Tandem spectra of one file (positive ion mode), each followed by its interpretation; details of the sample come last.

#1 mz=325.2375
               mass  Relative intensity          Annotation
            67.0546                  57             C5H7+
            69.0702                  61             C5H9+
            81.0700                  93             C6H9+
            93.0699                  45             C7H9+
            95.0855                  87            C7H11+
           107.0856                  41            C8H11+
           109.1012                  59            C8H13+
           121.1012                  63            C9H13+
           135.1169                  60           C10H15+
           325.2374                 100         precursor
Annotation: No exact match. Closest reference: MG 16:1 ([M+H-H2O]+ 311.2581), shifted by +13.9793 (+O -H2). Ion formula C19H33O4+. Most simply CH2 oxidized to a carbonyl, position undetermined. Treat the relationship as a lead only. RT 403 s.

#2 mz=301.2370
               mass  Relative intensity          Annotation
            55.0547                   1
            57.0340                  58            C3H5O+
            61.0288                  12           C2H5O2+
            69.0702                   3
            75.0443                   2
            83.0857                   2
            97.1012                   2
           117.0546                 100           C5H9O3+
           118.0579                   2
           301.2395                   3         precursor
Annotation: Ion C17H33O4+, likely [M+H]+ of C17H32O4; structure open. RT 409 s.
Candidates for C17H32O4 [M+H]+, with the chance of each: CCCCCCCCCCCC1OCC2OCC(O)C2O1, p=12% | CCCCCCCCCCCC1OCC(COC(C)=O)O1 (in silico), p=4% | something else, p=84%

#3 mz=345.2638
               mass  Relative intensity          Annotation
            69.0702                  57             C5H9+
            71.0858                  47            C5H11+
            81.0700                  46             C6H9+
            83.0857                  54            C6H11+
            95.0856                  64            C7H11+
            97.1012                  50            C7H13+
            99.0805                  45           C6H11O+
           109.1011                  49            C8H13+
           271.2265                 100 C16H31O3+ (C3H6O2 lost)
           327.2531                  95
Annotation: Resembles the [M+H-H2O]+ spectrum of MG 16:1 (m/z 311.2581); the precursor differs by +H2O2. That gives C19H37O5+. Treat the relationship as a lead only. RT 412 s.

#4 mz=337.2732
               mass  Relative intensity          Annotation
            67.0545                  34             C5H7+
            69.0702                  27             C5H9+
            81.0700                  58             C6H9+
            83.0856                  23            C6H11+
            95.0855                  58            C7H11+
           109.1012                  37            C8H13+
           121.1012                  16            C9H13+
           123.1167                  19            C9H15+
           263.2369                  18 C18H31O+ (C3H6O2 lost)
           337.2739                 100         precursor
Annotation: [M+H-H2O]+ of MG 18:2, C21H38O4. RT 414 s.

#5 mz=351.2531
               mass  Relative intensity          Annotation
            67.0546                  99             C5H7+
            69.0702                  77             C5H9+
            81.0700                 100             C6H9+
            93.0699                  77             C7H9+
            95.0855                  87            C7H11+
            97.0648                  95            C6H9O+
           107.0855                  95            C8H11+
           147.1167                  87           C11H15+
           277.2158                  78 C18H29O2+ (C3H6O2 lost)
           351.2523                  91         precursor
Annotation: Composition C21H35O4+; not identified further. RT 417 s.

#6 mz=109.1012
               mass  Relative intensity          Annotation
            55.0547                   7 C4H7+ (C4H6 lost)
            65.0389                   2
            67.0546                 100 C5H7+ (C3H6 lost)
            68.0579                   2
            69.0702                   3
            79.0544                   3
            81.0700                  22 C6H9+ (C2H4 lost)
            87.0041                  18
           107.0855                   4
           109.1012                  64         precursor
Annotation: Composition C8H13+; not identified further. RT 423 s.

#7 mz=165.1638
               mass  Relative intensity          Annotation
            55.0547                   9             C4H7+
            67.0546                  48 C5H7+ (C7H14 lost)
            81.0701                  65 C6H9+ (C6H12 lost)
            95.0856                 100 C7H11+ (C5H10 lost)
           109.1012                  63 C8H13+ (C4H8 lost)
           120.0808                   8
           123.1168                  12 C9H15+ (C3H6 lost)
           124.0869                   8
           142.9669                  16
           165.1640                  15         precursor
Annotation: Composition C12H21+; not identified further. RT 423 s.
Candidates for C12H22O [M+H-H2O]+, with the chance of each: Geosmin, CC1CCCC2(C)CCCCC12O, p=6% | dodeca-3,5-dien-2-ol, CCCCCCC=CC=CC(C)O, p=6% | CCC=CC=CC(O)CCCCC (in silico), p=3% | something else, p=85%

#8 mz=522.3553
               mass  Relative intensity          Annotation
            60.0814                   3
            86.0966                  13           C5H12N+
           104.1070                  29          C5H14NO+
           124.9997                   5          C2H6O4P+
           184.0734                 100        C5H15NO4P+
           185.0771                   3
           504.3435                   3
           522.3561                   4         precursor
Annotation: [M+H]+ of LPC 18:1, C26H52NO7P (rule-based lipid annotation). The chain is known only by its carbons and double bonds. RT 427 s.

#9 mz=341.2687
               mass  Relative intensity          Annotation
            69.0702                  49             C5H9+
            71.0858                  31            C5H11+
            81.0700                  76             C6H9+
            83.0856                  73            C6H11+
            95.0856                 100            C7H11+
            97.1013                  48            C7H13+
           109.1013                  71            C8H13+
           123.1168                  38            C9H15+
           249.1846                  40
           341.2660                  59         precursor
Annotation: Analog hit: MG 16:1 | [M+H-H2O]+ | delta +30.0106 | +CH2O. Ion formula C20H37O4+. The formula is firmer than the structure. RT 427 s.

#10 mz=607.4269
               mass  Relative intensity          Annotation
           265.1104                   5
           283.1206                   9       C15H20KN2O+
           311.1893                   8
           313.1757                   6         C21H23F2+
           317.1787                  21       C17H27FKN2+
           329.1989                  10       C18H30KN2O+
           335.1891                 100      C17H29FKN2O+
           336.1908                   9
           353.2002                  33
           376.2156                   9      C19H32FKN3O+
Annotation: Best formula C31H58F2N6O as [M+K]+; not identified further. RT 427 s.

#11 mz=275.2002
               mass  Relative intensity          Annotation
            57.0703                  21             C4H9+
            81.0700                  19             C6H9+
            91.0542                  17             C7H7+
            93.0699                  20             C7H9+
            95.0855                  23            C7H11+
           105.0699                  31             C8H9+
           119.0855                  27            C9H11+
           133.1011                  36           C10H13+
           147.1167                  29           C11H15+
           275.2005                 100         precursor
Annotation: Composition C18H27O2+; not identified further. Likely class: Fatty Acyls. RT 430 s.

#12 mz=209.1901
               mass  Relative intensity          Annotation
            69.0702                  81             C5H9+
            81.0700                  46             C6H9+
            84.9598                  60
            95.0855                  64            C7H11+
           109.1012                  55            C8H13+
           117.9595                  65
           121.1012                  72 C9H13+ (C5H12O lost)
           135.1168                  64 C10H15+ (C4H10O lost)
           191.1794                  66 C14H23+ (H2O lost)
           209.1898                 100         precursor
Annotation: Composition C14H25O+; not identified further. RT 430 s.

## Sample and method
Source given for the study: food fermentation metagenome
Mass spectrometer: Q Exactive
Preparation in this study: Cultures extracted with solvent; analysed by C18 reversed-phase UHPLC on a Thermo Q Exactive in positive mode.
Method: C18 RP-UHPLC positive, Q Exactive
Dataset: cheese cultures - Jan 2018
Keywords: cheese, bacteria, fungi, untargeted
